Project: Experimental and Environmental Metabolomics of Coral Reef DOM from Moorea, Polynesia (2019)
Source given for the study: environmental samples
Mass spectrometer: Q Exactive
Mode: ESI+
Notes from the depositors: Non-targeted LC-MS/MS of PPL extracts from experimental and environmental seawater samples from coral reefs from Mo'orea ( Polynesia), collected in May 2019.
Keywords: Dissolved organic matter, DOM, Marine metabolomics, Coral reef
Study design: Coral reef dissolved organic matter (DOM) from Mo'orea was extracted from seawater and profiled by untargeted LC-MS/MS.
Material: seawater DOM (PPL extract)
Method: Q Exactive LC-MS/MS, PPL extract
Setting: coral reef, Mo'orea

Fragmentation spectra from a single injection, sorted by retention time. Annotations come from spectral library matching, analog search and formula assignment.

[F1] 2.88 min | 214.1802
minor [5–25 %] | 156.139 [C9H18NO+ (loss of C3H6O)] 197.081 114.091 [C6H12NO+] 179.070
major [25–60 %] | 112.076 [C6H10NO+]
dominant [> 60 %] | 154.123 [C9H16NO+ (loss of C3H8O)] 214.180 [precursor]
-> Composition C12H24NO2+; not identified further.

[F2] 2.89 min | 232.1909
trace [≤ 5 %] | 114.091 [C6H12NO+]
minor [5–25 %] | 112.076 [C6H10NO+] 156.138 [C9H18NO+ (loss of C3H8O2)] 232.191 [precursor] 172.133 [C9H18NO2+ (loss of C3H8O)]
dominant [> 60 %] | 214.180 [C12H24NO2+ (loss of H2O)] 154.123 [C9H16NO+ (loss of C3H10O2)]
-> Likely formula C12H25NO3 ([M+H]+, ion C12H26NO3+).

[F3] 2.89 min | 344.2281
minor [5–25 %] | 177.112 [C8H17O4+] 309.097 87.044 [C4H7O2+]
major [25–60 %] | 130.159 327.202 [C14H31O8+ (loss of NH3)]
dominant [> 60 %] | 89.060 [C4H9O2+] 133.086 [C6H13O3+]
-> Composition C14H34NO8+; not identified further.

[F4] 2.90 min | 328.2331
trace [≤ 5 %] | 191.091 146.118 235.117 275.093 163.097 [C7H15O4+]
minor [5–25 %] | 177.112 [C8H17O4+] 103.075 [C5H11O2+] 265.129 87.044 [C4H7O2+] 114.091 293.104 195.123 [C8H19O5+] 311.118 147.065 [C6H11O4+] 239.150 [C10H23O6+ (loss of C4H11NO)]
major [25–60 %] | 103.039 [C4H7O3+]
dominant [> 60 %] | 283.175 [C12H27O7+ (loss of C2H7N)] 89.060 [C4H9O2+] 133.086 [C6H13O3+] 130.159
-> Composition C14H34NO7+; not identified further. Likely class: Organooxygen compounds.

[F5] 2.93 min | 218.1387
trace [≤ 5 %] | 130.123 156.175 147.080 [C10H11O+ (loss of H9NO3)]
minor [5–25 %] | 144.138 155.107 [C9H15O2+ (loss of CH5NO2)] 137.096 [C9H13O+ (loss of CH7NO3)] 88.076 123.080 [C8H11O+ (loss of C2H9NO3)] 125.060 [C7H9O2+ (loss of C3H11NO2)] 127.075 [C7H11O2+ (loss of C3H9NO2)] 114.091 95.086 [C7H11+] 174.185 141.091 [C8H13O2+ (loss of C2H7NO2)] 102.091
major [25–60 %] | 165.091 [C10H13O2+ (loss of 2 H2O + NH3)] 162.149 [C8H20NO2+ (loss of C2O2)] 99.044 [C5H7O2+]
dominant [> 60 %] | 183.102 [C10H15O3+ (loss of H2O + NH3)]
-> Composition C10H20NO4+; not identified further.

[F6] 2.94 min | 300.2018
minor [5–25 %] | 177.112
major [25–60 %] | 283.175 [C12H27O7+ (loss of NH3)]
dominant [> 60 %] | 89.060 [C4H9O2+ (*CCOCCO)] 133.086 [C6H13O3+ (*CCOCCOCCO)]
-> [M+NH4]+ of C12H26O7: Hexaethylene glycol, OCCOCCOCCOCCOCCOCCO. Likely class: Organooxygen compounds.
Possible structures for C12H26O7 [M+NH4]+ (probability): 95% Hexaethylene glycol, OCCOCCOCCOCCOCCOCCO; 5% something else

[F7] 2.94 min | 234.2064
minor [5–25 %] | 98.096 [C6H12N+] 116.107 [C6H14NO+]
major [25–60 %] | 156.138 [C9H18NO+ (loss of C3H10O2)]
dominant [> 60 %] | 174.149 [C9H20NO2+ (loss of C3H8O)] 234.207 [precursor]
-> Composition C12H28NO3+; not identified further. Likely class: Organooxygen compounds.

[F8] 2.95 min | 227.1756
minor [5–25 %] | 227.175 [precursor] 209.165 [C12H21N2O+ (loss of H2O)]
major [25–60 %] | 100.112 [C6H14N+]
dominant [> 60 %] | 114.091 [C6H12NO+]
-> Composition C12H23N2O2+; not identified further.

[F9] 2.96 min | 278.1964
trace [≤ 5 %] | 114.091 [C6H12NO+] 218.139 [C10H20NO4+ (loss of C3H8O)]
minor [5–25 %] | 98.096 [C6H12N+] 236.149 [C10H22NO5+ (loss of C3H6)] 103.039 [C4H7O3+] 116.107 [C6H14NO+]
major [25–60 %] | 278.196 [precursor] 156.138 [C9H18NO+]
dominant [> 60 %] | 174.149 [C9H20NO2+]
-> Composition C13H28NO5+; not identified further. Likely class: Carboxylic acids and derivatives.

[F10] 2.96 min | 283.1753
minor [5–25 %] | 283.173 [precursor] 177.112 [C8H17O4+ (*CCOCCOCCOCCO)]
major [25–60 %] | 133.086 [C6H13O3+ (*CCOCCOCCO)]
dominant [> 60 %] | 89.060 [C4H9O2+ (*CCOCCO)]
-> Hexaethylene glycol, C12H26O7, [M+H]+, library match (level 2). SMILES OCCOCCOCCOCCOCCOCCO No standard was run, so an isomer is possible. Compound class: Organooxygen compounds. Co-elutes with F4, which gives this ion as a fragment: possibly formed in the source.

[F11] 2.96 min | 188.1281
minor [5–25 %] | 116.107 [C6H14NO+ (loss of C3H4O2)]
major [25–60 %] | 188.128 [precursor] 142.123 [C8H16NO+ (loss of CH2O2)]
dominant [> 60 %] | 170.118 [C9H16NO2+ (loss of H2O)] 98.096 [C6H12N+ (loss of C3H6O3)]
-> Composition C9H18NO3+; not identified further.

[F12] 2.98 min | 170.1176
trace [≤ 5 %] | 110.097 [C7H12N+ (loss of C2H4O2)] 107.086 [C8H11+ (loss of CH5NO2)] 128.071 [C6H10NO2+ (loss of C3H6)] 142.123 [C8H16NO+ (loss of CO)] 110.060 [C6H8NO+ (loss of C3H8O)] 93.070 [C7H9+ (loss of C2H7NO2)] 125.096 [C8H13O+ (loss of CH3NO)] 135.080 [C9H11O+ (loss of H2O + NH3)] 124.076 [C7H10NO+ (loss of C2H6O)] 152.070 153.091 [C9H13O2+ (loss of NH3)] 109.101 [C8H13+ (loss of CH3NO2)] 111.044 [C6H7O2+ (loss of C3H9N)] 81.070 [C6H9+ (loss of C3H7NO2)] 113.083
minor [5–25 %] | 111.080 [C7H11O+ (loss of C2H5NO)] 112.076 [C6H10NO+ (loss of C3H6O)] 152.107 [C9H14NO+ (loss of H2O)] 94.065 [C6H8N+ (loss of C3H8O2)] 128.107 [C7H14NO+ (loss of C2H2O)]
major [25–60 %] | 98.097 [C6H12N+ (loss of C3H4O2)]
dominant [> 60 %] | 170.118 [precursor]
-> Composition C9H16NO2+; not identified further.

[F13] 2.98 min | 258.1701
trace [≤ 5 %] | 223.097 241.107 114.091 [C6H12NO+]
minor [5–25 %] | 103.039 [C4H7O3+] 216.123 [C10H18NO4+ (loss of C3H6)] 172.133 [C9H18NO2+ (loss of C4H6O2)]
major [25–60 %] | 112.076 [C6H10NO+] 258.170 [precursor]
dominant [> 60 %] | 154.123 [C9H16NO+]
-> Composition C13H24NO4+; not identified further.

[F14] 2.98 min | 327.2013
trace [≤ 5 %] | 119.086 [C9H11+] 109.065 [C7H9O+] 99.044 [C5H7O2+] 189.091 187.112 87.044 [C4H7O2+] 98.984 161.096 [C11H13O+] 123.080 [C8H11O+] 292.120
minor [5–25 %] | 327.201 [precursor] 177.112 [C8H17O4+ (*CCOCCOCCOCCO)] 310.129 205.122 309.145 147.081 [C10H11O+] 247.132 267.054
major [25–60 %] | 133.086 [C6H13O3+ (*CCOCCOCCO)]
dominant [> 60 %] | 89.060 [C4H9O2+ (*CCOCCO)]
-> [M+H]+ of C14H30O8: heptaethylene glycol, OCCOCCOCCOCCOCCOCCOCCO. Likely class: Organooxygen compounds.
Possible structures for C14H30O8 [M+H]+ (probability): 100% heptaethylene glycol, OCCOCCOCCOCCOCCOCCOCCO; 0% something else

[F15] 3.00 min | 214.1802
trace [≤ 5 %] | 197.081
minor [5–25 %] | 156.138 [C9H18NO+ (loss of C3H6O)]
major [25–60 %] | 112.076 [C6H10NO+]
dominant [> 60 %] | 154.123 [C9H16NO+ (loss of C3H8O)] 214.180 [precursor]
-> Composition C12H24NO2+; not identified further.

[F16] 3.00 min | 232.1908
minor [5–25 %] | 112.076 [C6H10NO+] 156.138 [C9H18NO+ (loss of C3H8O2)] 172.133 [C9H18NO2+ (loss of C3H8O)] 232.191 [precursor]
dominant [> 60 %] | 214.180 [C12H24NO2+ (loss of H2O)] 154.123 [C9H16NO+ (loss of C3H10O2)]
-> Likely formula C12H25NO3 ([M+H]+, ion C12H26NO3+).

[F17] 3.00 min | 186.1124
trace [≤ 5 %] | 151.075 [C9H11O2+ (loss of H2O + NH3)] 100.112 [C6H14N+ (loss of C3H2O3)]
minor [5–25 %] | 168.102 [C9H14NO2+ (loss of H2O)] 116.071 [C5H10NO2+ (loss of C4H6O)] 130.123 [C7H16NO+ (loss of C2O2)] 98.097 [C6H12N+ (loss of C3H4O3)] 158.118 [C8H16NO2+ (loss of CO)] 100.076 [C5H10NO+ (loss of C4H6O2)] 84.081 [C5H10N+] 126.091 [C7H12NO+ (loss of C2H4O2)] 96.081 [C6H10N+ (loss of C3H6O3)] 114.128 [C7H16N+ (loss of C2O3)] 168.081
major [25–60 %] | 114.091 [C6H12NO+ (loss of C3H4O2)] 156.175
dominant [> 60 %] | 101.060 [C5H9O2+ (loss of C4H7NO)] 186.113 [precursor]
-> Composition C9H16NO3+; not identified further.

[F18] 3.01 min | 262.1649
trace [≤ 5 %] | 129.091 [C7H13O2+]
minor [5–25 %] | 113.084 103.039 [C4H7O3+] 202.107 [C9H16NO4+ (loss of C3H8O)] 100.076 [C5H10NO+]
major [25–60 %] | 244.155 [C12H22NO4+ (loss of H2O)] 158.118 [C8H16NO2+]
dominant [> 60 %] | 140.107 [C8H14NO+]
-> Composition C12H24NO5+; not identified further.

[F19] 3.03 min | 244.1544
trace [≤ 5 %] | 167.070 [C9H11O3+ (loss of C3H11NO)] 99.044 [C5H7O2+] 158.118 [C8H16NO2+ (loss of C4H6O2)] 149.096 [C10H13O+ (loss of C2H9NO3)]
minor [5–25 %] | 244.153 [precursor] 103.039 [C4H7O3+] 126.022 202.108 [C9H16NO4+ (loss of C3H6)] 98.060 [C5H8NO+] 226.180 209.081 91.054 [C7H7+] 191.107 [C12H15O2+ (loss of 2 H2O + NH3)] 227.092 209.115
dominant [> 60 %] | 140.107 [C8H14NO+]
-> Composition C12H22NO4+; not identified further.

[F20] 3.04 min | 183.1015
trace [≤ 5 %] | 105.070 [C8H9+ (loss of C2H6O3)]
minor [5–25 %] | 93.070 [C7H9+ (loss of C3H6O3)] 127.075 [C7H11O2+ (loss of C3H4O)] 147.080 [C10H11O+ (loss of 2 H2O)] 119.086 [C9H11+ (loss of CH2O2 + H2O)] 109.101 [C8H13+ (loss of C2H2O3)] 141.091 [C8H13O2+ (loss of C2H2O)] 81.070 [C6H9+] 168.060 95.049 [C6H7O+ (loss of C4H8O2)] 109.065 [C7H9O+ (loss of C3H6O2)]
major [25–60 %] | 165.091 [C10H13O2+ (loss of H2O)] 183.102 [precursor] 123.080 [C8H11O+ (loss of C2H4O2)] 137.096 [C9H13O+ (loss of CH2O2)] 155.107 [C9H15O2+ (loss of CO)] 95.086 [C7H11+ (loss of C3H4O3)] 97.065 [C6H9O+ (loss of C4H6O2)]
dominant [> 60 %] | 99.044 [C5H7O2+ (loss of C5H8O)] 125.060 [C7H9O2+ (loss of C3H6O)]
-> Composition C10H15O3+; not identified further.

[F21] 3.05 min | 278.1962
trace [≤ 5 %] | 218.139 [C10H20NO4+ (loss of C3H8O)]
minor [5–25 %] | 98.096 [C6H12N+] 236.149 [C10H22NO5+ (loss of C3H6)] 103.039 [C4H7O3+] 116.107 [C6H14NO+] 114.091 [C6H12NO+]
major [25–60 %] | 278.196 [precursor] 156.138 [C9H18NO+]
dominant [> 60 %] | 174.149 [C9H20NO2+]
-> Composition C13H28NO5+; not identified further. Likely class: Carboxylic acids and derivatives.

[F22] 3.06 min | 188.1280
minor [5–25 %] | 128.143 116.107 [C6H14NO+ (loss of C3H4O2)]
major [25–60 %] | 188.129 [precursor] 142.123 [C8H16NO+ (loss of CH2O2)] 86.097 [C5H12N+] 115.075 [C6H11O2+ (loss of C3H7NO)]
dominant [> 60 %] | 170.118 [C9H16NO2+ (loss of H2O)] 98.096 [C6H12N+ (loss of C3H6O3)]
-> Composition C9H18NO3+; not identified further.

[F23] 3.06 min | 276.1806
minor [5–25 %] | 112.076 [C6H10NO+] 172.133 [C9H18NO2+] 216.123 [C10H18NO4+ (loss of C3H8O)] 103.039 [C4H7O3+] 143.107 [C8H15O2+] 114.091 [C6H12NO+]
major [25–60 %] | 258.170 [C13H24NO4+ (loss of H2O)]
dominant [> 60 %] | 154.123 [C9H16NO+]
-> Tentative composition C13H26NO5+.

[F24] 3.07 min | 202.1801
trace [≤ 5 %] | 96.081 [C6H10N+] 170.154 [C10H20NO+ (loss of CH4O)] 158.097 125.060 167.107 156.111 144.081 115.058 157.068 185.136 184.132
minor [5–25 %] | 142.086 100.112 [C6H14N+] 184.105 99.044 [C5H7O2+] 100.047 81.070 [C6H9+] 86.097 [C5H12N+] 166.095
major [25–60 %] | 114.091 [C6H12NO+ (loss of C5H12O)]
dominant [> 60 %] | 202.180 [precursor] 142.159 [C9H20N+ (loss of C2H4O2)]
-> Likely formula C11H23NO2 ([M+H]+, ion C11H24NO2+).

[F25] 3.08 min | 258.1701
minor [5–25 %] | 258.170 [precursor] 103.039 [C4H7O3+] 216.123 [C10H18NO4+ (loss of C3H6)] 172.133 [C9H18NO2+ (loss of C4H6O2)]
major [25–60 %] | 112.076 [C6H10NO+]
dominant [> 60 %] | 154.123 [C9H16NO+]
-> Composition C13H24NO4+; not identified further.
